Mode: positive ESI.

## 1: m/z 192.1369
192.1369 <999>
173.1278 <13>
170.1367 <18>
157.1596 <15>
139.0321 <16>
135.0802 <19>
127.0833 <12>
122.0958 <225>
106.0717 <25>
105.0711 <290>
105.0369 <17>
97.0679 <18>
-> Likely formula C12H17NO ([M+H]+, ion C12H18NO+). Estimated probability 0.97. It comes off at 3.8 min.
Structure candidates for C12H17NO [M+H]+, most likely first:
N-Phenethylisobutyramide, CC(C)C(=O)NCCc1ccccc1, p=24%
C4 0 N-Acyl 2-phenylethylamine, CCCC(=O)NCCc1ccccc1, p=13%
none of these, p=63%
Assigned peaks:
m/z 105.0711 C8H9+
m/z 122.0958 C8H12N+
m/z 135.0802 C9H11O+
m/z 192.1369 precursor

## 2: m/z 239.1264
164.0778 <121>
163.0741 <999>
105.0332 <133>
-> Likely formula C13H18O4 ([M+H]+, ion C13H19O4+). Class: Benzene and substituted derivatives. Estimated probability 0.99. It comes off at 4.0 min.
Structure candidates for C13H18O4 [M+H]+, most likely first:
1-(2-hydroxypropoxy)propan-2-yl benzoate, CC(O)COCC(C)OC(=O)c1ccccc1, p=30%
3-(3-hydroxypropoxy)propyl benzoate, O=C(OCCCOCCCO)c1ccccc1, p=12%
2-(2-hydroxypropoxy)propyl benzoate, CC(O)COC(C)COC(=O)c1ccccc1, p=6%
1-(1-hydroxypropan-2-yloxy)propan-2-yl benzoate, CC(CO)OCC(C)OC(=O)c1ccccc1, p=6%
2-(1-hydroxypropan-2-yloxy)propyl benzoate, CC(CO)OC(C)COC(=O)c1ccccc1, p=3%
none of these, p=43%
Assigned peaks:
m/z 105.0332 C7H5O+
m/z 163.0741 C10H11O2+

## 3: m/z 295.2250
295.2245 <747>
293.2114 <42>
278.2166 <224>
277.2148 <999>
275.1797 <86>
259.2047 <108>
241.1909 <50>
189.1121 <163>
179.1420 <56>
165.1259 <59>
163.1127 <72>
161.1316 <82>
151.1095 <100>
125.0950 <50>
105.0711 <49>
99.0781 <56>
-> Composition C18H31O3+; not identified further. Estimated probability 0.99. It comes off at 4.1 min.
Assigned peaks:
m/z 105.0711 C8H9+
m/z 125.0950 C8H13O+
m/z 161.1316 C12H17+
m/z 163.1127 C11H15O+
m/z 165.1259 C11H17O+
m/z 179.1420 C12H19O+
m/z 259.2047 C18H27O+
m/z 277.2148 C18H29O2+
m/z 295.2245 precursor

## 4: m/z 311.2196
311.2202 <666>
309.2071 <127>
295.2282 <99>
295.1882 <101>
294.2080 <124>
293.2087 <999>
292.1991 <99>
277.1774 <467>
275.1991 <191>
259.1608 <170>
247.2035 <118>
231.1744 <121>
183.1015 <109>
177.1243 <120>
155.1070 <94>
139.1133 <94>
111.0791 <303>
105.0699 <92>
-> Best ion formula, uncertain: C18H31O4+. Estimated probability 0.58. It comes off at 4.5 min.
Assigned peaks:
m/z 105.0699 C8H9+
m/z 111.0791 C7H11O+
m/z 139.1133 C9H15O+
m/z 155.1070 C9H15O2+
m/z 183.1015 C10H15O3+
m/z 231.1744 C16H23O+
m/z 247.2035 C17H27O+
m/z 275.1991 C18H27O2+
m/z 277.1774 C17H25O3+
m/z 293.2087 C18H29O3+
m/z 295.1882 C17H27O4+
m/z 311.2202 precursor

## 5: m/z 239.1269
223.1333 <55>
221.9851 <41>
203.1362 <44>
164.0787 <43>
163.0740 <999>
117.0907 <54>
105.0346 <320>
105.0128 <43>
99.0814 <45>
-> Likely formula C13H18O4 ([M+H]+, ion C13H19O4+). Class: Benzene and substituted derivatives. Estimated probability 0.95. It comes off at 4.6 min.
Structure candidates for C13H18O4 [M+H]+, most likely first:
1-(2-hydroxypropoxy)propan-2-yl benzoate, CC(O)COCC(C)OC(=O)c1ccccc1, p=30%
3-(3-hydroxypropoxy)propyl benzoate, O=C(OCCCOCCCO)c1ccccc1, p=12%
2-(2-hydroxypropoxy)propyl benzoate, CC(O)COC(C)COC(=O)c1ccccc1, p=6%
1-(1-hydroxypropan-2-yloxy)propan-2-yl benzoate, CC(CO)OCC(C)OC(=O)c1ccccc1, p=6%
2-(1-hydroxypropan-2-yloxy)propyl benzoate, CC(CO)OC(C)COC(=O)c1ccccc1, p=3%
none of these, p=43%
Assigned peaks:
m/z 99.0814 C6H11O+
m/z 105.0346 C7H5O+
m/z 117.0907 C6H13O2+
m/z 163.0740 C10H11O2+

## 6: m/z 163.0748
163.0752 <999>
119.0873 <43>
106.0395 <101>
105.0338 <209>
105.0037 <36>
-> Composition C10H11O2+; not identified further. May be an in-source fragment. Estimated probability 0.98. It comes off at 4.6 min.
Assigned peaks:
m/z 105.0338 C7H5O+
m/z 119.0873 C9H11+
m/z 163.0752 precursor

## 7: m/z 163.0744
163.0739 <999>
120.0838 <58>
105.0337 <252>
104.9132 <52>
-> Composition C10H11O2+; not identified further. May be an in-source fragment. Estimated probability 0.95. It comes off at 4.6 min.
Assigned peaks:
m/z 105.0337 C7H5O+
m/z 163.0739 precursor

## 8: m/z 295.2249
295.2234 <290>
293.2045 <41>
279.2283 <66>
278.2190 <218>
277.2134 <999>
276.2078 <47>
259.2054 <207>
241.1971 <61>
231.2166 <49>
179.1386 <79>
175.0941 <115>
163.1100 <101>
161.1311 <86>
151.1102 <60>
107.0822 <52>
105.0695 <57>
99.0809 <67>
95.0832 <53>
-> Likely formula C18H30O3 ([M+H]+, ion C18H31O3+). Estimated probability 0.90. It comes off at 4.7 min.
Assigned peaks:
m/z 99.0809 C6H11O+
m/z 105.0695 C8H9+
m/z 151.1102 C10H15O+
m/z 161.1311 C12H17+
m/z 241.1971 C18H25+
m/z 259.2054 C18H27O+
m/z 277.2134 C18H29O2+
m/z 295.2234 precursor

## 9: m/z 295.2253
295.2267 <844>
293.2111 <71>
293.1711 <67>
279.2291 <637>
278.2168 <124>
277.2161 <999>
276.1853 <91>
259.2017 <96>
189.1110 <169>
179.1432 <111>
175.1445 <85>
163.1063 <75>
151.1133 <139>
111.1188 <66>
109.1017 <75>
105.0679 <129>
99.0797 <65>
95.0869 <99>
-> Composition C18H31O3+; not identified further. Class: Fatty Acyls. Estimated probability 0.99. It comes off at 5.2 min.
Assigned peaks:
m/z 95.0869 C7H11+
m/z 99.0797 C6H11O+
m/z 109.1017 C8H13+
m/z 151.1133 C10H15O+
m/z 179.1432 C12H19O+
m/z 277.2161 C18H29O2+
m/z 295.2267 precursor

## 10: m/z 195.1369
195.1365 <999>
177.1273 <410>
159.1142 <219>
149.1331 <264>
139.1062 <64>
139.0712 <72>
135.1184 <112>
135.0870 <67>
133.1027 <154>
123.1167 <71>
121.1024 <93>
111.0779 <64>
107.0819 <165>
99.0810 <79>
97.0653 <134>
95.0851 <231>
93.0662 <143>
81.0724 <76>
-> Composition C12H19O2+; not identified further. Estimated probability 1.00. It comes off at 5.3 min.
Assigned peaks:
m/z 95.0851 C7H11+
m/z 97.0653 C6H9O+
m/z 99.0810 C6H11O+
m/z 121.1024 C9H13+
m/z 123.1167 C9H15+
m/z 133.1027 C10H13+
m/z 135.1184 C10H15+
m/z 149.1331 C11H17+
m/z 177.1273 C12H17O+
m/z 195.1365 precursor

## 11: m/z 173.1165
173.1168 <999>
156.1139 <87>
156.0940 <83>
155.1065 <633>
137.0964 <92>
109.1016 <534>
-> Composition C9H17O3+; not identified further. Estimated probability 0.99. It comes off at 5.3 min.
Assigned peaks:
m/z 109.1016 C8H13+
m/z 137.0964 C9H13O+
m/z 155.1065 C9H15O2+
m/z 173.1168 precursor

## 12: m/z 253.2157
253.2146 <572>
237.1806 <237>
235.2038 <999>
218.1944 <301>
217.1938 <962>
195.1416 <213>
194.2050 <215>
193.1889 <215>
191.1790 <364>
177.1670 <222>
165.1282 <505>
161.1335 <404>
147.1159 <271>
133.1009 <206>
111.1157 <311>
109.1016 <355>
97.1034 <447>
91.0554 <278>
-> Composition C16H29O2+; not identified further. Estimated probability 0.95. It comes off at 5.6 min.
Assigned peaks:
m/z 91.0554 C7H7+
m/z 109.1016 C8H13+
m/z 111.1157 C8H15+
m/z 133.1009 C10H13+
m/z 165.1282 C11H17O+
m/z 191.1790 C14H23+
m/z 217.1938 C16H25+
m/z 235.2038 C16H27O+
m/z 253.2146 precursor

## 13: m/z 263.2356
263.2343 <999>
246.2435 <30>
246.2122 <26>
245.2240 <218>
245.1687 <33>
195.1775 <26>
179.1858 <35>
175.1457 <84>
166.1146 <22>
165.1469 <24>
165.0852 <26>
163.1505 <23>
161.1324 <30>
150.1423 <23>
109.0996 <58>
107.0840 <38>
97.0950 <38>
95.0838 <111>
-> Composition C18H31O+; not identified further. Estimated probability 0.91. It comes off at 6.2 min.
Assigned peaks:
m/z 95.0838 C7H11+
m/z 107.0840 C8H11+
m/z 109.0996 C8H13+
m/z 161.1324 C12H17+
m/z 245.2240 C18H29+
m/z 263.2343 precursor

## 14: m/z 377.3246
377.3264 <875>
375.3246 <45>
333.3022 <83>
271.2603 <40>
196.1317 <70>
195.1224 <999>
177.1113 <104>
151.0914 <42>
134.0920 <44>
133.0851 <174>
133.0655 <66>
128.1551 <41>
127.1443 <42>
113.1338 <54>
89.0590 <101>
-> Likely formula C21H44O5 ([M+H]+, ion C21H45O5+). Estimated probability 0.95. It comes off at 6.8 min.
Structure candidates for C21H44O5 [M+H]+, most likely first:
2-[2-[2-(2-tridecoxyethoxy)ethoxy]ethoxy]ethanol, CCCCCCCCCCCCCOCCOCCOCCOCCO, p=38%
2-[2-[2-(2-tridecan-5-yloxyethoxy)ethoxy]ethoxy]ethanol, CCCCCCCCC(CCCC)OCCOCCOCCOCCO, p=6%
1-[2-[2-[2-(2-pentoxyethoxy)ethoxy]ethoxy]ethoxy]octane, CCCCCCCCOCCOCCOCCOCCOCCCCC, p=5%
1-[2-[2-[2-(2-hexoxyethoxy)ethoxy]ethoxy]ethoxy]heptane, CCCCCCCOCCOCCOCCOCCOCCCCCC, p=5%
2-[2-[2-(2-tridecan-6-yloxyethoxy)ethoxy]ethoxy]ethanol, CCCCCCCC(CCCCC)OCCOCCOCCOCCO, p=5%
none of these, p=41%
Assigned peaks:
m/z 113.1338 C8H17+
m/z 195.1224 C8H19O5+
m/z 271.2603 C17H35O2+
m/z 333.3022 C19H41O4+

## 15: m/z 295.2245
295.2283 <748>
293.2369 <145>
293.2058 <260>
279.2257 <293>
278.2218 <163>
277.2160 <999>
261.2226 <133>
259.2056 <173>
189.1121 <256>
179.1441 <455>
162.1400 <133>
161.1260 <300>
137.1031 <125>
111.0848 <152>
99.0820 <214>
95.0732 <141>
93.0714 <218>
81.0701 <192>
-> Composition C18H31O3+; not identified further. May be an in-source fragment. Estimated probability 0.93. It comes off at 6.9 min.
Assigned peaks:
m/z 81.0701 C6H9+
m/z 93.0714 C7H9+
m/z 99.0820 C6H11O+
m/z 179.1441 C12H19O+
m/z 259.2056 C18H27O+
m/z 277.2160 C18H29O2+
m/z 295.2283 precursor

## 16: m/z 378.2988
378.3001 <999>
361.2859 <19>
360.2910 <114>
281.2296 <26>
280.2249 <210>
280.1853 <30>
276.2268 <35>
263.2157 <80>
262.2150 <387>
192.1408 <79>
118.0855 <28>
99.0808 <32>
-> Composition C23H40NO3+; not identified further. Estimated probability 0.99. It comes off at 7.1 min.
Assigned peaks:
m/z 99.0808 C6H11O+
m/z 118.0855 C5H12NO2+
m/z 262.2150 C17H28NO+
m/z 280.2249 C17H30NO2+
m/z 360.2910 C23H38NO2+
m/z 378.3001 precursor

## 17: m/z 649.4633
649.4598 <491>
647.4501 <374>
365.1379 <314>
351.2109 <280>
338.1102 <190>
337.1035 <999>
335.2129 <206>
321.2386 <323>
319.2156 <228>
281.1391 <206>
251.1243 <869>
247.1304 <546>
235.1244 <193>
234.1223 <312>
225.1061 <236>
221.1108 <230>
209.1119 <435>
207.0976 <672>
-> No confident match or formula. It comes off at 7.4 min.

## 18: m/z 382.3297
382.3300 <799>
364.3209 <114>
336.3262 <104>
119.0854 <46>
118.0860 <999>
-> [M+H]+ of FA 18:1 amide of valine, C23H43NO3; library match, given at the level the spectrum supports. Double-bond position and branching are not determined. It comes off at 7.5 min.
Assigned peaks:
m/z 118.0860 C5H12NO2+
m/z 336.3262 C22H42NO+
m/z 364.3209 C23H42NO2+
m/z 382.3300 precursor

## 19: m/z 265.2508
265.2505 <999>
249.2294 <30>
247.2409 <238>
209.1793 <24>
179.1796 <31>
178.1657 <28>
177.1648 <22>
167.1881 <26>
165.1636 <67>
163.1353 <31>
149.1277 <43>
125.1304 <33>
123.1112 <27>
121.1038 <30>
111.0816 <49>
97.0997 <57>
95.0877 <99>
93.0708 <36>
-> Composition C18H33O+; not identified further. Estimated probability 0.98. It comes off at 7.7 min.
Assigned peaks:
m/z 93.0708 C7H9+
m/z 97.0997 C7H13+
m/z 111.0816 C7H11O+
m/z 165.1636 C12H21+
m/z 177.1648 C13H21+
m/z 179.1796 C13H23+
m/z 247.2409 C18H31+
m/z 265.2505 precursor

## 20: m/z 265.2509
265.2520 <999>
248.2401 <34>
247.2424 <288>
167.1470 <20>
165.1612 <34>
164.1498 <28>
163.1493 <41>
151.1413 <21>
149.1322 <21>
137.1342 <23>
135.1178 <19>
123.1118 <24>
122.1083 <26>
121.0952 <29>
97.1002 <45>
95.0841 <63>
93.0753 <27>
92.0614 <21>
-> Composition C18H33O+; not identified further. Estimated probability 0.98. It comes off at 7.7 min.
Assigned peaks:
m/z 95.0841 C7H11+
m/z 97.1002 C7H13+
m/z 135.1178 C10H15+
m/z 137.1342 C10H17+
m/z 149.1322 C11H17+
m/z 163.1493 C12H19+
m/z 247.2424 C18H31+
m/z 265.2520 precursor

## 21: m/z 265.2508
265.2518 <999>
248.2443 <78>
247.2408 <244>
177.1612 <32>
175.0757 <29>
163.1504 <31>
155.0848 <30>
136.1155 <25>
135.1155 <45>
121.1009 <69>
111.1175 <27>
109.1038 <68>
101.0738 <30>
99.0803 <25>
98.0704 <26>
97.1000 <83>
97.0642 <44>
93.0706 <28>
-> Composition C18H33O+; not identified further. Estimated probability 0.98. It comes off at 7.7 min.
Assigned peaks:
m/z 93.0706 C7H9+
m/z 97.0642 C6H9O+
m/z 97.1000 C7H13+
m/z 99.0803 C6H11O+
m/z 111.1175 C8H15+
m/z 121.1009 C9H13+
m/z 135.1155 C10H15+
m/z 247.2408 C18H31+
m/z 265.2518 precursor

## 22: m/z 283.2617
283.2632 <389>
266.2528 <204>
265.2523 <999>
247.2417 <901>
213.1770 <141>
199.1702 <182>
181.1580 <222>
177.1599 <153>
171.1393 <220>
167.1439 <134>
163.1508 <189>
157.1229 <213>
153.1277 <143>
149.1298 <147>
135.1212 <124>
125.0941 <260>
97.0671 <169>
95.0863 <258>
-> Composition C18H35O2+; not identified further. Estimated probability 1.00. It comes off at 7.8 min.
Assigned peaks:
m/z 95.0863 C7H11+
m/z 153.1277 C10H17O+
m/z 157.1229 C9H17O2+
m/z 167.1439 C11H19O+
m/z 171.1393 C10H19O2+
m/z 181.1580 C12H21O+
m/z 199.1702 C12H23O2+
m/z 247.2417 C18H31+
m/z 265.2523 C18H33O+
m/z 283.2632 precursor

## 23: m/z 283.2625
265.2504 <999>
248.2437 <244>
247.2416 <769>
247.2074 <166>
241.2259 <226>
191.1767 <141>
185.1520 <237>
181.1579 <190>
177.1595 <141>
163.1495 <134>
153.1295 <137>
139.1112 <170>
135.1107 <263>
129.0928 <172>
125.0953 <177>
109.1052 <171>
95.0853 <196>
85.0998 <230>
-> Composition C18H35O2+; not identified further. Estimated probability 0.99. It comes off at 7.8 min.
Structure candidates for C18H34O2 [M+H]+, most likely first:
5-tetradecyloxolan-2-one, CCCCCCCCCCCCCCC1CCC(=O)O1, p=7%
13-hexyl-oxacyclotridecan-2-one, CCCCCCC1CCCCCCCCCCC(=O)O1, p=6%
11-octyl-oxacycloundecan-2-one, CCCCCCCCC1CCCCCCCCC(=O)O1, p=3%
none of these, p=84%
Assigned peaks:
m/z 85.0998 C6H13+
m/z 95.0853 C7H11+
m/z 125.0953 C8H13O+
m/z 129.0928 C7H13O2+
m/z 139.1112 C9H15O+
m/z 181.1579 C12H21O+
m/z 185.1520 C11H21O2+
m/z 247.2416 C18H31+
m/z 265.2504 C18H33O+

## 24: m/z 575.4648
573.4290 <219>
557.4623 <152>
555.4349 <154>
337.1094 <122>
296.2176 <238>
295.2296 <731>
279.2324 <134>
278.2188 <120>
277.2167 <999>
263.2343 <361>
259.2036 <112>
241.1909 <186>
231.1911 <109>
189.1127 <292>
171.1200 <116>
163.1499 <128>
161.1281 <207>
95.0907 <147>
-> Composition C36H63O5+; not identified further. Estimated probability 0.92. It comes off at 8.0 min.
Assigned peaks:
m/z 163.1499 C12H19+
m/z 189.1127 C9H17O4+
m/z 259.2036 C18H27O+
m/z 263.2343 C18H31O+
m/z 277.2167 C18H29O2+
m/z 279.2324 C18H31O2+
m/z 295.2296 C18H31O3+
m/z 557.4623 C36H61O4+

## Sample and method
Source: Homo sapiens
Instrument: maXis
Sample metadata: method: reverse phase C18, positive ESI, maXis II; clinical group: deceased; treatment: decomposition of donor body outdoors; material: skin swab; extract: 80% methanol
Study: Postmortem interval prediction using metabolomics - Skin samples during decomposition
